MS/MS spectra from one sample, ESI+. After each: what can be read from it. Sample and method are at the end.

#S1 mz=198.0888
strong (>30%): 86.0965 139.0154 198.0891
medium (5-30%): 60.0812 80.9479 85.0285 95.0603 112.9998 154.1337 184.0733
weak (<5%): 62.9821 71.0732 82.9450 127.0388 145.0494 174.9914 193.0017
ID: Likely formula C6H17NO4P ([M]+, ion C6H17NO4P+). RT = 0.3 min.
Chance of each structure for C6H16NO4P [M+H]+: 2-[hydroxy(methoxy)phosphoryl]oxyethyl-trimethylazanium, COP(=O)([O-])OCC[N+](C)(C)C 13%; something else 87%
Annotated peaks: 198.0891 = precursor; 184.0733 = C5H15NO4P+ loss of CH2; 139.0154 = C3H8O4P+ loss of C3H9N; 112.9998 = CH6O4P+ loss of C5H11N; 86.0965 = C5H12N+; 60.0812 = C3H10N+

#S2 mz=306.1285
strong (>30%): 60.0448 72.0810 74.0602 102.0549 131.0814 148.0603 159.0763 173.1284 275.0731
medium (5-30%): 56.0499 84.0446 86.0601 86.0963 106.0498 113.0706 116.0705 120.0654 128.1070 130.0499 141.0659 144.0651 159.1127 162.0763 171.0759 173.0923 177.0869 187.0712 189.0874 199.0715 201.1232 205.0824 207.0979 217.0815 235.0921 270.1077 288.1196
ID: Likely formula C11H19N3O7 ([M+H]+, ion C11H20N3O7+). RT = 0.3 min.
Annotated peaks: 288.1196 = C11H18N3O6+ loss of H2O; 270.1077 = C11H16N3O5+ loss of 2 H2O; 235.0921 = C8H15N2O6+ loss of C3H5NO; 217.0815 = C8H13N2O5+ loss of C3H7NO2; 207.0979 = C7H15N2O5+ loss of C4H5NO2; 205.0824 = C7H13N2O5+; 201.1232 = C9H17N2O3+; 199.0715 = C8H11N2O4+; 189.0874 = C7H13N2O4+; 187.0712 = C7H11N2O4+; 177.0869 = C6H13N2O4+; 173.1284 = C8H17N2O2+; 173.0923 = C7H13N2O3+; 171.0759 = C7H11N2O3+; 162.0763 = C6H12NO4+; 159.1127 = C7H15N2O2+; 159.0763 = C6H11N2O3+; 148.0603 = C5H10NO4+; 144.0651 = C6H10NO3+; 141.0659 = C6H9N2O2+; 131.0814 = C5H11N2O2+; 130.0499 = C5H8NO3+; 128.1070 = C7H14NO+; 120.0654 = C4H10NO3+; 116.0705 = C5H10NO2+; 113.0706 = C5H9N2O+; 106.0498 = C3H8NO3+; 102.0549 = C4H8NO2+; 86.0963 = C5H12N+; 86.0601 = C4H8NO+; 84.0446 = C4H6NO+; 74.0602 = C3H8NO+; 72.0810 = C4H10N+; 60.0448 = C2H6NO+; 56.0499 = C3H6N+

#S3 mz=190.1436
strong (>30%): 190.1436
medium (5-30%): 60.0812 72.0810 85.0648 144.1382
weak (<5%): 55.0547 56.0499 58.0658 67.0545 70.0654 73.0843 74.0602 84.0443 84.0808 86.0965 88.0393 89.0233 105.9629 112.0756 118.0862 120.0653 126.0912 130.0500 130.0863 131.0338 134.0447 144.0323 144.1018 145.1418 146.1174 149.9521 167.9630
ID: The ion is C9H20NO3+. RT = 0.3 min.
Annotated peaks: 190.1436 = precursor; 146.1174 = C7H16NO2+ loss of C2H4O; 144.1382 = C8H18NO+ loss of CH2O2; 130.0863 = C6H12NO2+ loss of C3H8O; 126.0912 = C7H12NO+ loss of C2H8O2; 120.0653 = C4H10NO3+ loss of C5H10; 118.0862 = C5H12NO2+ loss of C4H8O; 112.0756 = C6H10NO+ loss of C3H10O2; 89.0233 = C3H5O3+; 88.0393 = C3H6NO2+; 86.0965 = C5H12N+; 85.0648 = C5H9O+; 84.0808 = C5H10N+; 74.0602 = C3H8NO+; 72.0810 = C4H10N+; 70.0654 = C4H8N+; 67.0545 = C5H7+; 60.0812 = C3H10N+; 58.0658 = C3H8N+; 56.0499 = C3H6N+; 55.0547 = C4H7+

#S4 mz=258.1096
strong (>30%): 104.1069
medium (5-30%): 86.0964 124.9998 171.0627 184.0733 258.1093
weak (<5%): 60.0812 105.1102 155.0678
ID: C8H21NO6P, seen as [M]+. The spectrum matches Glycero-3-phosphocholine, C(O)(CO)COP(=O)(O)OCC[N+](C)(C)C (MSI level 2). RT = 0.3 min.
Annotated peaks: 258.1093 = precursor; 184.0733 = C5H15NO4P+ loss of C3H6O2; 124.9998 = C2H6O4P+; 104.1069 = C5H14NO+; 86.0964 = C5H12N+; 60.0812 = C3H10N+

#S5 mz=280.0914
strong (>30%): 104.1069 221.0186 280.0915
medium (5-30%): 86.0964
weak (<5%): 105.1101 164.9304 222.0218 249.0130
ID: C8H20NO6P, seen as [M+Na]+; assigned to Glycero-3-phosphocholine, C[N+](C)(C)CCOP(=O)([O-])OCC(O)CO. RT = 0.3 min.
Chance of each structure for C8H20NO6P [M+Na]+: Glycero-3-phosphocholine, C[N+](C)(C)CCOP(=O)([O-])OCC(O)CO 98%; something else 2%
Annotated peaks: 280.0915 = precursor; 221.0186 = C5H11NaO6P+ from *CCOP(=O)([O-])OCC(O)CO; 104.1069 = C5H14NO+ choline; 86.0964 = C5H12N+

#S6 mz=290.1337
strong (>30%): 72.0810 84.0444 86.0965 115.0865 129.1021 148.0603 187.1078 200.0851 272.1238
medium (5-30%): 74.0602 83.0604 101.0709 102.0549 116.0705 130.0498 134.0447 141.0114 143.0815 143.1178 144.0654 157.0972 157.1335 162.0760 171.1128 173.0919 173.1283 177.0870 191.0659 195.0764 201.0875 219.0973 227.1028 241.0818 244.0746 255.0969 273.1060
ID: Likely formula C11H19N3O6 ([M+H]+, ion C11H20N3O6+). RT = 0.4 min.
Annotated peaks: 272.1238 = C11H18N3O5+ loss of H2O; 255.0969 = C11H15N2O5+ loss of H2O + NH3; 241.0818 = C10H13N2O5+ loss of CH7NO; 227.1028 = C10H15N2O4+ loss of CH5NO2; 219.0973 = C8H15N2O5+ loss of C3H5NO; 195.0764 = C9H11N2O3+ loss of C2H9NO3; 191.0659 = C6H11N2O5+ loss of C5H9NO; 187.1078 = C8H15N2O3+; 177.0870 = C6H13N2O4+; 173.1283 = C8H17N2O2+; 173.0919 = C7H13N2O3+; 171.1128 = C8H15N2O2+; 162.0760 = C6H12NO4+; 157.1335 = C8H17N2O+; 157.0972 = C7H13N2O2+; 148.0603 = C5H10NO4+; 144.0654 = C6H10NO3+; 143.1178 = C7H15N2O+; 143.0815 = C6H11N2O2+; 134.0447 = C4H8NO4+; 130.0498 = C5H8NO3+; 129.1021 = C6H13N2O+; 116.0705 = C5H10NO2+; 115.0865 = C5H11N2O+; 102.0549 = C4H8NO2+; 101.0709 = C4H9N2O+; 86.0965 = C5H12N+; 84.0444 = C4H6NO+; 83.0604 = C4H7N2+; 74.0602 = C3H8NO+; 72.0810 = C4H10N+

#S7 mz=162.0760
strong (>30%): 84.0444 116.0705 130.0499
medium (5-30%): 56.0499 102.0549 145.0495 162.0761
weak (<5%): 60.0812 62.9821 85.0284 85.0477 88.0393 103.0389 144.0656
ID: Putatively Glutamic acid gamma methyl ester (C6H11NO4, [M+H]+): COC(=O)CCC(N)C(=O)O. RT = 0.3 min.
Annotated peaks: 162.0761 = precursor; 145.0495 = C6H9O4+ loss of NH3; 144.0656 = C6H10NO3+ loss of H2O; 130.0499 = C5H8NO3+ loss of CH4O; 116.0705 = C5H10NO2+ loss of CH2O2; 103.0389 = C4H7O3+ loss of C2H5NO; 102.0549 = C4H8NO2+ from *CCC(N)C(=O)O; 85.0284 = C4H5O2+ loss of C2H7NO2; 84.0444 = C4H6NO+ loss of C2H6O3; 56.0499 = C3H6N+

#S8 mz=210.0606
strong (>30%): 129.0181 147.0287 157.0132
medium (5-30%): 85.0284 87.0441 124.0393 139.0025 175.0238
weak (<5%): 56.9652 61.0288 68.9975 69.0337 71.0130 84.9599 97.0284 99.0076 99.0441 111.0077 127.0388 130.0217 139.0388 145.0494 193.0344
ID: C6H8O7, seen as [M+NH4]+; assigned to Citric acid, O=C(O)CC(O)(CC(=O)O)C(=O)O. RT = 0.4 min.
Chance of each structure for C6H8O7 [M+NH4]+: Citric acid, O=C(O)CC(O)(CC(=O)O)C(=O)O 90%; something else 10%
Annotated peaks: 175.0238 = C6H7O6+ loss of H2O + NH3; 157.0132 = C6H5O5+ loss of 2 H2O + NH3; 147.0287 = C5H7O5+ loss of CH5NO2; 129.0181 = C5H5O4+ loss of CH7NO3; 87.0441 = C4H7O2+; 85.0284 = C4H5O2+

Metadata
Source given for the study: environmental samples
Acquired on: Q Exactive
Preparation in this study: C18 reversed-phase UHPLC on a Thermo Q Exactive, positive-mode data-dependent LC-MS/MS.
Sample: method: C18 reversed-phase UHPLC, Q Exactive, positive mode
Project: EMP 500 Metabolomics
